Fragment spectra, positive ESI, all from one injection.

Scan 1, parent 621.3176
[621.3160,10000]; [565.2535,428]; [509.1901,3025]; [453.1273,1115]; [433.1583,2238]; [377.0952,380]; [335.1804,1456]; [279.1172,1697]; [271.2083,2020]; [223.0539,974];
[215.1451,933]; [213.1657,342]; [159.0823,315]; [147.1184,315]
Fragments: 509.1901 C25H35O7P2+, 433.1583 C19H31O7P2+, 271.2083 C19H27O+. Ion C33H51O7P2+, likely [M+H]+ of C33H50O7P2; structure open. RT = 667 s.
Candidates for C33H50O7P2 [M+H]+, with the chance of each: 30% CC(C)(C)c1ccc(OP2OCC3(CO2)COP(=O)(Oc2ccc(C(C)(C)C)cc2C(C)(C)C)OC3)c(C(C)(C)C)c1; 4% CC(C)(C)c1ccc(OP2(=O)OCC3(CO2)COP(=O)(c2ccc(C(C)(C)C)cc2C(C)(C)C)OC3)c(C(C)(C)C)c1 (in silico); 66% none of these

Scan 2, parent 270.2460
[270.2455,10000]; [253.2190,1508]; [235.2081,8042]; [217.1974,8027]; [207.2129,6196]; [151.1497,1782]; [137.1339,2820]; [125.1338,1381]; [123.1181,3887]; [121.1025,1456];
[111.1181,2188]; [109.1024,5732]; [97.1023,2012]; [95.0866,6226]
Fragment formulas: 235.2081 C16H27O+, 217.1974 C16H25+, 207.2129 C15H27+, 123.1181 C9H15+, 109.1024 C8H13+, 95.0866 C7H11+. Composition C16H32NO2+; not identified further. RT = 776 s

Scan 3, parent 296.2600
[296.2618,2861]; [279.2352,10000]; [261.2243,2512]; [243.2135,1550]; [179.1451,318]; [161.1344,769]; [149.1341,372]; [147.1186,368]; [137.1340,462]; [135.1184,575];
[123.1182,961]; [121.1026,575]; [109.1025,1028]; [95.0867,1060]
Fragment formulas: 279.2352 C18H31O2+, 261.2243 C18H29O+, 243.2135 C18H27+, 123.1182 C9H15+, 109.1025 C8H13+, 95.0867 C7H11+. Composition C18H34NO2+; not identified further. RT = 758 s

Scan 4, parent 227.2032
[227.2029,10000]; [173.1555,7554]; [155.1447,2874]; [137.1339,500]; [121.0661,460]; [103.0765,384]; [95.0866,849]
Main product ions: 173.1555 C10H21O2+, 155.1447 C10H19O+, 95.0866 C7H11+. Composition C14H27O2+; not identified further. RT = 1053 s

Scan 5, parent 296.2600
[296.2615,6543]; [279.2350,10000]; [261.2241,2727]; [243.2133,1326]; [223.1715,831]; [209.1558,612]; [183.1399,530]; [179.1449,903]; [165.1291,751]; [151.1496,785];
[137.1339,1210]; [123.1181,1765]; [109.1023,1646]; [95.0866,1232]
Composition C18H34NO2+; not identified further. RT = 626 s

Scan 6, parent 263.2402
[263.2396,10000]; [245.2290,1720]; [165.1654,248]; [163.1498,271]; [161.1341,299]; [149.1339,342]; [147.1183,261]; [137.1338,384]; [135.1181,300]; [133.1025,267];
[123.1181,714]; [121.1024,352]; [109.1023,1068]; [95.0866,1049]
Composition C18H31O+; not identified further. RT = 920 s

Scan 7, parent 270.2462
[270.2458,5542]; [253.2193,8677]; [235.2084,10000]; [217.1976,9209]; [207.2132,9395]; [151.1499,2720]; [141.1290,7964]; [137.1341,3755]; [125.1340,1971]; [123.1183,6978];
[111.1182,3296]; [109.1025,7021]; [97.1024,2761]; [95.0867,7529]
Composition C16H32NO2+; not identified further. RT = 692 s

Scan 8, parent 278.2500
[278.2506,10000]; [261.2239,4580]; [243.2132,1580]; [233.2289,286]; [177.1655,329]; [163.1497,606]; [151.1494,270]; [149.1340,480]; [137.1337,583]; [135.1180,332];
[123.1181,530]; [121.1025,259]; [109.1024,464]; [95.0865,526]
Composition C18H32NO+; not identified further. RT = 1025 s

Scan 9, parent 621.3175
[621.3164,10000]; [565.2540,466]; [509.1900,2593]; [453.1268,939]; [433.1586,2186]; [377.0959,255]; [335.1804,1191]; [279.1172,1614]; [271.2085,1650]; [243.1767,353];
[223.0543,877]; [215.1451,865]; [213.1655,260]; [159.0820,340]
Main product ions: 509.1900 C25H35O7P2+, 433.1586 C19H31O7P2+, 271.2085 C19H27O+. Ion C33H51O7P2+, likely [M+H]+ of C33H50O7P2; structure open. RT = 594 s.
Candidates for C33H50O7P2 [M+H]+, with the chance of each: 30% CC(C)(C)c1ccc(OP2OCC3(CO2)COP(=O)(Oc2ccc(C(C)(C)C)cc2C(C)(C)C)OC3)c(C(C)(C)C)c1; 4% CC(C)(C)c1ccc(OP2(=O)OCC3(CO2)COP(=O)(c2ccc(C(C)(C)C)cc2C(C)(C)C)OC3)c(C(C)(C)C)c1 (in silico); 66% none of these

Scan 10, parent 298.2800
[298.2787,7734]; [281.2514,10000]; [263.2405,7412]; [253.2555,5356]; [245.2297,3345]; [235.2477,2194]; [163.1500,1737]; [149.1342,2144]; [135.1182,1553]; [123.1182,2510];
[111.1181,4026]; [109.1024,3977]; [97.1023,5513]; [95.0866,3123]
Main product ions: 281.2514 C18H33O2+, 263.2405 C18H31O+, 253.2555 C17H33O+, 97.1023 C7H13+. Composition C18H36NO2+; not identified further. RT = 996 s

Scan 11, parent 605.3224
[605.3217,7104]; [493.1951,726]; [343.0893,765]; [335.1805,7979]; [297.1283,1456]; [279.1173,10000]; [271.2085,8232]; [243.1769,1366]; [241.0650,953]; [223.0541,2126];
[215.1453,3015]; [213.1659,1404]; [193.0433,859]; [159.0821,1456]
Bis (2,4-di-tert-butylphenyl) pentaerythritol diphosphite, CC(C)(C)c1ccc(OP2OCC3(CO2)COP(Oc2ccc(C(C)(C)C)cc2C(C)(C)C)OC3)c(C(C)(C)C)c1 or a close isomer (C33H50O6P2, [M+H]+). RT = 699 s.
Candidates for C33H50O6P2 [M+H]+, with the chance of each: 39% Bis (2,4-di-tert-butylphenyl) pentaerythritol diphosphite, CC(C)(C)c1ccc(OP2OCC3(CO2)COP(Oc2ccc(C(C)(C)C)cc2C(C)(C)C)OC3)c(C(C)(C)C)c1; 61% none of these

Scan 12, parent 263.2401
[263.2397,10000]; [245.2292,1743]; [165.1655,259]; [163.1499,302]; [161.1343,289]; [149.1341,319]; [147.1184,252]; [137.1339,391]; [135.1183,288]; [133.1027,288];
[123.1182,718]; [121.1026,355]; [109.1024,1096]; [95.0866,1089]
Composition C18H31O+; not identified further. RT = 858 s

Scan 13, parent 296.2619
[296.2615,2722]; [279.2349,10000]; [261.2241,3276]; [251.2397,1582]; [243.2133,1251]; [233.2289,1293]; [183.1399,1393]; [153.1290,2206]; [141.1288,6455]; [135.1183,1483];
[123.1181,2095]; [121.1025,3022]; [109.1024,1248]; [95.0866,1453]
Composition C18H34NO2+; not identified further. RT = 946 s

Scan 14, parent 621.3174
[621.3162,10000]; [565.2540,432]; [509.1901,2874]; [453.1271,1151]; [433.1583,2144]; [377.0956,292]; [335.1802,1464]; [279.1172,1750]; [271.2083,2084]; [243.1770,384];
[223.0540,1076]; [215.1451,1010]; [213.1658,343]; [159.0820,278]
Ion C33H51O7P2+, likely [M+H]+ of C33H50O7P2; structure open. RT = 928 s.
Candidates for C33H50O7P2 [M+H]+, with the chance of each: 30% CC(C)(C)c1ccc(OP2OCC3(CO2)COP(=O)(Oc2ccc(C(C)(C)C)cc2C(C)(C)C)OC3)c(C(C)(C)C)c1; 4% CC(C)(C)c1ccc(OP2(=O)OCC3(CO2)COP(=O)(c2ccc(C(C)(C)C)cc2C(C)(C)C)OC3)c(C(C)(C)C)c1 (in silico); 66% none of these

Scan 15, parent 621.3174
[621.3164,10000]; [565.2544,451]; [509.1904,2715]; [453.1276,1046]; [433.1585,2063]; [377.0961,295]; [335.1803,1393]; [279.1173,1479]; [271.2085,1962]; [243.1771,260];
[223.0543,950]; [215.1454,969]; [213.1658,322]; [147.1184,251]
Fragment formulas: 565.2544 C29H43O7P2+, 509.1904 C25H35O7P2+, 453.1276 C21H27O7P2+, 433.1585 C19H31O7P2+, 271.2085 C19H27O+, 215.1454 C15H19O+. Ion C33H51O7P2+, likely [M+H]+ of C33H50O7P2; structure open. Likely class: Benzene and substituted derivatives. RT = 866 s.
Candidates for C33H50O7P2 [M+H]+, with the chance of each: 30% CC(C)(C)c1ccc(OP2OCC3(CO2)COP(=O)(Oc2ccc(C(C)(C)C)cc2C(C)(C)C)OC3)c(C(C)(C)C)c1; 4% CC(C)(C)c1ccc(OP2(=O)OCC3(CO2)COP(=O)(c2ccc(C(C)(C)C)cc2C(C)(C)C)OC3)c(C(C)(C)C)c1 (in silico); 66% none of these

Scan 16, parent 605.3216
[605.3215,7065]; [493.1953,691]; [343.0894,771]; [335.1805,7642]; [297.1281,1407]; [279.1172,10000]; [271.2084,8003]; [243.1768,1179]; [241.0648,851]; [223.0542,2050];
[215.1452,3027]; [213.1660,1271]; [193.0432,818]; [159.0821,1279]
Bis (2,4-di-tert-butylphenyl) pentaerythritol diphosphite, CC(C)(C)c1ccc(OP2OCC3(CO2)COP(Oc2ccc(C(C)(C)C)cc2C(C)(C)C)OC3)c(C(C)(C)C)c1 or a close isomer (C33H50O6P2, [M+H]+). RT = 766 s.
Candidates for C33H50O6P2 [M+H]+, with the chance of each: 39% Bis (2,4-di-tert-butylphenyl) pentaerythritol diphosphite, CC(C)(C)c1ccc(OP2OCC3(CO2)COP(Oc2ccc(C(C)(C)C)cc2C(C)(C)C)OC3)c(C(C)(C)C)c1; 61% none of these

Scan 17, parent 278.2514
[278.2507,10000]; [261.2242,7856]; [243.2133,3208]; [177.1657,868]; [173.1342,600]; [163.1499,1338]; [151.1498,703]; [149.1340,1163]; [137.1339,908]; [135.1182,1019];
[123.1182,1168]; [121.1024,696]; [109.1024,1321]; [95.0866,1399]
Composition C18H32NO+; not identified further. RT = 684 s

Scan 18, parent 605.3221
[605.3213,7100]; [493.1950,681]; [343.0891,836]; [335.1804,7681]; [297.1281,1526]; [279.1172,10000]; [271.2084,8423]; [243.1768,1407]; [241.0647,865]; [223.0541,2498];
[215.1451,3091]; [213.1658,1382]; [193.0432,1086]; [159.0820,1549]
Bis (2,4-di-tert-butylphenyl) pentaerythritol diphosphite, CC(C)(C)c1ccc(OP2OCC3(CO2)COP(Oc2ccc(C(C)(C)C)cc2C(C)(C)C)OC3)c(C(C)(C)C)c1 or a close isomer (C33H50O6P2, [M+H]+). RT = 636 s.
Candidates for C33H50O6P2 [M+H]+, with the chance of each: 39% Bis (2,4-di-tert-butylphenyl) pentaerythritol diphosphite, CC(C)(C)c1ccc(OP2OCC3(CO2)COP(Oc2ccc(C(C)(C)C)cc2C(C)(C)C)OC3)c(C(C)(C)C)c1; 61% none of these

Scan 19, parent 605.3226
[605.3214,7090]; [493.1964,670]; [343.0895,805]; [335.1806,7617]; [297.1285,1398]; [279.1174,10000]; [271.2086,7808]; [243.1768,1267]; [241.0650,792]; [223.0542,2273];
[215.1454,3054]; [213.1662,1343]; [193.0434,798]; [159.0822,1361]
Peaks explained: 271.2086 C19H27O+, 215.1454 C15H19O+, 159.0822 C11H11O+. Bis (2,4-di-tert-butylphenyl) pentaerythritol diphosphite, CC(C)(C)c1ccc(OP2OCC3(CO2)COP(Oc2ccc(C(C)(C)C)cc2C(C)(C)C)OC3)c(C(C)(C)C)c1 or a close isomer (C33H50O6P2, [M+H]+). RT = 827 s.
Candidates for C33H50O6P2 [M+H]+, with the chance of each: 39% Bis (2,4-di-tert-butylphenyl) pentaerythritol diphosphite, CC(C)(C)c1ccc(OP2OCC3(CO2)COP(Oc2ccc(C(C)(C)C)cc2C(C)(C)C)OC3)c(C(C)(C)C)c1; 61% none of these

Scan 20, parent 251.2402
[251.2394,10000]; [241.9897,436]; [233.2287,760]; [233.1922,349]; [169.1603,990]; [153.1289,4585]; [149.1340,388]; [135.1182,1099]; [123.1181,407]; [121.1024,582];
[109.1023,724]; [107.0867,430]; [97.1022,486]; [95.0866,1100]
Main product ions: 153.1289 C10H17O+, 95.0866 C7H11+. Composition C17H31O+; not identified further. RT = 959 s

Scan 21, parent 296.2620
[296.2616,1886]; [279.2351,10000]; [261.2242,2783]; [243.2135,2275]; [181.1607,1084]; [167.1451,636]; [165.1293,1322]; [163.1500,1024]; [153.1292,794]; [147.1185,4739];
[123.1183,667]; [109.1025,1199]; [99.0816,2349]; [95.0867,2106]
Assigned ions: 279.2351 C18H31O2+, 261.2242 C18H29O+, 147.1185 C11H15+, 99.0816 C6H11O+. Composition C18H34NO2+; not identified further. RT = 819 s

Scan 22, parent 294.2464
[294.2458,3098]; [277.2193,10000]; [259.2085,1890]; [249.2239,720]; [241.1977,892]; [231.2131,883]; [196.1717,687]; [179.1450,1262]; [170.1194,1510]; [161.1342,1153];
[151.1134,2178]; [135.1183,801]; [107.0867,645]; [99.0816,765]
Composition C18H32NO2+; not identified further. RT = 714 s

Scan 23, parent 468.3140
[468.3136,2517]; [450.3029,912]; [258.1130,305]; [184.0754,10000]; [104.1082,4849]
lysophosphatidylcholine; LPC 14:0; C22H46NO7P; [M+H]+. RT = 851 s

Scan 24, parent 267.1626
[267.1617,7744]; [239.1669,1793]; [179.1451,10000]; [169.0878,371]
Fragment formulas: 239.1669 C14H23O3+, 179.1451 C12H19O+. Composition C15H23O4+; not identified further. RT = 1041 s

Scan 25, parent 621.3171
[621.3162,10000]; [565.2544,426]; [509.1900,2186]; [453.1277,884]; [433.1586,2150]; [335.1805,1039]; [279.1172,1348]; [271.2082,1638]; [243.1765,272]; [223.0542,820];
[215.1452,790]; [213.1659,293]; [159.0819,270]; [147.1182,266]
Ion C33H51O7P2+, likely [M+H]+ of C33H50O7P2; structure open. RT = 739 s.
Candidates for C33H50O7P2 [M+H]+, with the chance of each: 30% CC(C)(C)c1ccc(OP2OCC3(CO2)COP(=O)(Oc2ccc(C(C)(C)C)cc2C(C)(C)C)OC3)c(C(C)(C)C)c1; 4% CC(C)(C)c1ccc(OP2(=O)OCC3(CO2)COP(=O)(c2ccc(C(C)(C)C)cc2C(C)(C)C)OC3)c(C(C)(C)C)c1 (in silico); 66% none of these

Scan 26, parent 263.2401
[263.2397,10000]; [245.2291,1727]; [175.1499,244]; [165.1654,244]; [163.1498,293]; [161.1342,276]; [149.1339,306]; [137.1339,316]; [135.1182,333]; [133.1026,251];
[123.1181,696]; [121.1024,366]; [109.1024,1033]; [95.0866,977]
Composition C18H31O+; not identified further. Likely class: Fatty Acyls. RT = 983 s

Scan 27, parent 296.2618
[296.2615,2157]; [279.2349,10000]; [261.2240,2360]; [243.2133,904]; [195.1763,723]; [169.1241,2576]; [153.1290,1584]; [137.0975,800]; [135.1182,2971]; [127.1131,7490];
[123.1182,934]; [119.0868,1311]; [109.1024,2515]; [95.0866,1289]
Fragment formulas: 279.2349 C18H31O2+, 261.2240 C18H29O+, 169.1241 C10H17O2+, 135.1182 C10H15+, 127.1131 C8H15O+, 109.1024 C8H13+. Composition C18H34NO2+; not identified further. RT = 881 s

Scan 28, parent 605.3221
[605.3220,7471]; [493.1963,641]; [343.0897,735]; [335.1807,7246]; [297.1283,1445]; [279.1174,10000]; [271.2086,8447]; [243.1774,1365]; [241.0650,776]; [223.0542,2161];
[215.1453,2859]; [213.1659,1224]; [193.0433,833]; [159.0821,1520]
Peaks explained: 343.0897 C15H21O5P2+, 271.2086 C19H27O+, 243.1774 C17H23O+, 215.1453 C15H19O+, 213.1659 C16H21+, 159.0821 C11H11O+. Bis (2,4-di-tert-butylphenyl) pentaerythritol diphosphite, CC(C)(C)c1ccc(OP2OCC3(CO2)COP(Oc2ccc(C(C)(C)C)cc2C(C)(C)C)OC3)c(C(C)(C)C)c1 or a close isomer (C33H50O6P2, [M+H]+). RT = 901 s.
Candidates for C33H50O6P2 [M+H]+, with the chance of each: 39% Bis (2,4-di-tert-butylphenyl) pentaerythritol diphosphite, CC(C)(C)c1ccc(OP2OCC3(CO2)COP(Oc2ccc(C(C)(C)C)cc2C(C)(C)C)OC3)c(C(C)(C)C)c1; 61% none of these

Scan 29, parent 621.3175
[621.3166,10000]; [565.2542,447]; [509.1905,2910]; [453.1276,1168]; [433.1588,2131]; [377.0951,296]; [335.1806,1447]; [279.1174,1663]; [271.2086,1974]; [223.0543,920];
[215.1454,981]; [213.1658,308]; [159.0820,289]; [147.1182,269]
Ion C33H51O7P2+, likely [M+H]+ of C33H50O7P2; structure open. RT = 803 s.
Candidates for C33H50O7P2 [M+H]+, with the chance of each: 30% CC(C)(C)c1ccc(OP2OCC3(CO2)COP(=O)(Oc2ccc(C(C)(C)C)cc2C(C)(C)C)OC3)c(C(C)(C)C)c1; 4% CC(C)(C)c1ccc(OP2(=O)OCC3(CO2)COP(=O)(c2ccc(C(C)(C)C)cc2C(C)(C)C)OC3)c(C(C)(C)C)c1 (in silico); 66% none of these

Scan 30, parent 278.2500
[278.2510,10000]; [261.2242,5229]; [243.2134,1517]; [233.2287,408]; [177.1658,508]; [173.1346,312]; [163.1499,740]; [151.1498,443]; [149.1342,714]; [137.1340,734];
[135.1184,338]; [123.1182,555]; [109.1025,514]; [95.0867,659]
Composition C18H32NO+; not identified further. RT = 911 s

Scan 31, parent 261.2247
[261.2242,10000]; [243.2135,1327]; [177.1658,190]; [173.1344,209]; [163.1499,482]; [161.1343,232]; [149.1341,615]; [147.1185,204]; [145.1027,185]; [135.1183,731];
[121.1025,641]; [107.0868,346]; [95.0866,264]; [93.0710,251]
Composition C18H29O+; not identified further. RT = 727 s

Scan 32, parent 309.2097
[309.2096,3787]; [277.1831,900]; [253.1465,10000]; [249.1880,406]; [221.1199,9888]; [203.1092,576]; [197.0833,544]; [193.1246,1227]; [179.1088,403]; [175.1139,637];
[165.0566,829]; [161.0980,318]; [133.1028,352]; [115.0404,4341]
Ion C18H29O4+, likely [M+H]+ of C18H28O4; structure open. RT = 722 s

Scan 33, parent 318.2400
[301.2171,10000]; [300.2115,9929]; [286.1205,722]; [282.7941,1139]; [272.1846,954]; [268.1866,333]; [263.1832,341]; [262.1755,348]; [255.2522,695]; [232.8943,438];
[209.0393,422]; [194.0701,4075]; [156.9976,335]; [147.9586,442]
Composition C18H33NNaO2+; not identified further. This ion alone may not settle the call. RT = 687 s

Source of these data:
Organism or sample type: Mus musculus
Acquired on: LTQ Orbitrap Velos
Preparation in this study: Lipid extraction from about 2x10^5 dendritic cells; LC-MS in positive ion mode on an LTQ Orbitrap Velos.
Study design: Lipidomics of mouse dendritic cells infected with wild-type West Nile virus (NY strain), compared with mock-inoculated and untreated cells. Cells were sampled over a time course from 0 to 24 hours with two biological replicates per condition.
Method: lipidomics, positive mode, LTQ Orbitrap Velos
Material: dendritic cells
Time: 12 h
Treatment: West Nile virus wild type (WNV-NY)
Data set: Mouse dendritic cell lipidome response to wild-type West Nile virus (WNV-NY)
Keywords: omics, proteomics, West Nile virus
Repository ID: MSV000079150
